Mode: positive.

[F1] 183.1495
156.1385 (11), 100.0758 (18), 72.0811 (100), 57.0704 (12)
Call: Composition C10H19N2O+; not identified further. RT 3.8 min.
Peak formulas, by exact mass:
  m/z 57.0704 C4H9+
  m/z 72.0811 C4H10N+
  m/z 100.0758 C5H10NO+ (loss of C5H9N)
  m/z 156.1385 C9H18NO+ (loss of HCN)

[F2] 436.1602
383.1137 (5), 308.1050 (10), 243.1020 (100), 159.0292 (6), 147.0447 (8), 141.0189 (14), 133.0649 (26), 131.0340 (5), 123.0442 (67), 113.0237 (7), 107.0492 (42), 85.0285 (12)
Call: Likely formula C21H22O9 ([M+NH4]+, ion C21H26NO9+). Class: Isoflavonoids. RT 4.5 min.
Candidates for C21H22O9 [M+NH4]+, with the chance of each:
  Equol 7-O-glucuronide, O=C(O)C1OC(Oc2ccc3c(c2)OCC(c2ccc(O)cc2)C3)C(O)C(O)C1O, p=27%
  Equol 4'-O-glucuronide, O=C(O)C1OC(Oc2ccc(C3COc4cc(O)ccc4C3)cc2)C(O)C(O)C1O, p=9%
  none of these, p=64%
Peak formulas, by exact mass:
  m/z 85.0285 C4H5O2+
  m/z 107.0492 C7H7O+
  m/z 113.0237 C5H5O3+
  m/z 123.0442 C7H7O2+
  m/z 131.0340 C5H7O4+
  m/z 133.0649 C9H9O+
  m/z 141.0189 C6H5O4+
  m/z 147.0447 C9H7O2+
  m/z 159.0292 C6H7O5+
  m/z 243.1020 C15H15O3+
  m/z 308.1050 C19H16O4+•
  m/z 383.1137 C21H19O7+ (loss of 2 H2O + NH3)

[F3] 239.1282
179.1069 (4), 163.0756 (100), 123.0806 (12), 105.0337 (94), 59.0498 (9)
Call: Likely formula C13H18O4 ([M+H]+, ion C13H19O4+). Class: Benzene and substituted derivatives. RT 4.9 min.
Peak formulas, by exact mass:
  m/z 59.0498 C3H7O+
  m/z 105.0337 C7H5O+
  m/z 123.0806 C8H11O+
  m/z 163.0756 C10H11O2+ (loss of C3H8O2)
  m/z 179.1069 C11H15O2+ (loss of C2H4O2)

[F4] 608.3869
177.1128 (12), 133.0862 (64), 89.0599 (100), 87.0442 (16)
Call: Best structure, with high confidence: HO-PEG13-OH, OCCOCCOCCOCCOCCOCCOCCOCCOCCOCCOCCOCCOCCO (C26H54O14, [M+NH4]+). Class: Organooxygen compounds. RT 4.0 min.
Candidates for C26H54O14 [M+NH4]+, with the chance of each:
  HO-PEG13-OH, OCCOCCOCCOCCOCCOCCOCCOCCOCCOCCOCCOCCOCCO, p=97%
  none of these, p=3%
Peak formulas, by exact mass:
  m/z 87.0442 C4H7O2+
  m/z 89.0599 C4H9O2+ (*CCOCCO)
  m/z 133.0862 C6H13O3+ (*CCOCCOCCO)
  m/z 177.1128 C8H17O4+ (*CCOCCOCCOCCO)

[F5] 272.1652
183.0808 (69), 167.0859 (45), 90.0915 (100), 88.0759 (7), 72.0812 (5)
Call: Composition C17H22NO2+; not identified further. Class: Benzene and substituted derivatives. RT 3.8 min.
Peak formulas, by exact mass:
  m/z 72.0812 C4H10N+
  m/z 88.0759 C4H10NO+
  m/z 90.0915 C4H12NO+
  m/z 167.0859 C13H11+
  m/z 183.0808 C13H11O+ (loss of C4H11NO)

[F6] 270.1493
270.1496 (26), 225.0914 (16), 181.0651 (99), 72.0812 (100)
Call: Likely formula C17H19NO2 ([M+H]+, ion C17H20NO2+). RT 4.1 min.
Candidates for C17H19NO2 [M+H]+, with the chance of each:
  CC(OC(=O)c1ccc(-c2ccccc2)cc1)N(C)C (in silico), p=7%
  CN(C)CCOC(=O)c1ccc(-c2ccccc2)cc1 (in silico), p=4%
  none of these, p=89%
Peak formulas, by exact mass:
  m/z 72.0812 C4H10N+
  m/z 181.0651 C13H9O+ (loss of C4H11NO)
  m/z 225.0914 C15H13O2+ (loss of C2H7N)
  m/z 270.1496 precursor

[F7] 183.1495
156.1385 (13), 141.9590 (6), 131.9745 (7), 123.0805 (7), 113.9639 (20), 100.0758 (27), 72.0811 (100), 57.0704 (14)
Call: Composition C10H19N2O+; not identified further. RT 4.1 min.
Peak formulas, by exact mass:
  m/z 57.0704 C4H9+
  m/z 72.0811 C4H10N+
  m/z 100.0758 C5H10NO+ (loss of C5H9N)
  m/z 123.0805 C8H11O+ (loss of C2H8N2)
  m/z 156.1385 C9H18NO+ (loss of HCN)

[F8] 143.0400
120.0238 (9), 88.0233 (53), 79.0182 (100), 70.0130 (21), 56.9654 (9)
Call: No annotation. RT 4.6 min.

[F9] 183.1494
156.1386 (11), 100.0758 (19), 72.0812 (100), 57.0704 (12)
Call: Composition C10H19N2O+; not identified further. RT 3.9 min.
Peak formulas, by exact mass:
  m/z 57.0704 C4H9+
  m/z 72.0812 C4H10N+
  m/z 100.0758 C5H10NO+ (loss of C5H9N)
  m/z 156.1386 C9H18NO+ (loss of HCN)

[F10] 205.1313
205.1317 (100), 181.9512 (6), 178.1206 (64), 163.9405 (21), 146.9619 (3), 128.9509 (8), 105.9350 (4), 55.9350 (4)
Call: Composition C10H18N2NaO+; not identified further. This ion alone may not settle the call. RT 3.9 min.
Peak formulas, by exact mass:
  m/z 178.1206 C9H17NNaO+ (loss of HCN)
  m/z 205.1317 precursor

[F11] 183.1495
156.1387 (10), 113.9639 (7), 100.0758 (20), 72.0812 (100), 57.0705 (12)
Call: Composition C10H19N2O+; not identified further. RT 4.0 min.
Peak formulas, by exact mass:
  m/z 57.0705 C4H9+
  m/z 72.0812 C4H10N+
  m/z 100.0758 C5H10NO+ (loss of C5H9N)
  m/z 156.1387 C9H18NO+ (loss of HCN)

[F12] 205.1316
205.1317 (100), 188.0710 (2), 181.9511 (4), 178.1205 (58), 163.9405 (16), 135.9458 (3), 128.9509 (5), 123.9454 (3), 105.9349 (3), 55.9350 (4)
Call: Composition C10H18N2NaO+; not identified further. This ion alone may not settle the call. RT 3.8 min.
Peak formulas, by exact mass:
  m/z 178.1205 C9H17NNaO+ (loss of HCN)
  m/z 205.1317 precursor

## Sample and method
Species: Mus musculus
Acquired on: Q Exactive
Study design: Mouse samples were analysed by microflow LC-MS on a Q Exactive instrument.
Preparation in this study: Microflow LC on a Q Exactive.
Run details: method: microflow LC, Q Exactive
Project: 07192021 samples QE data
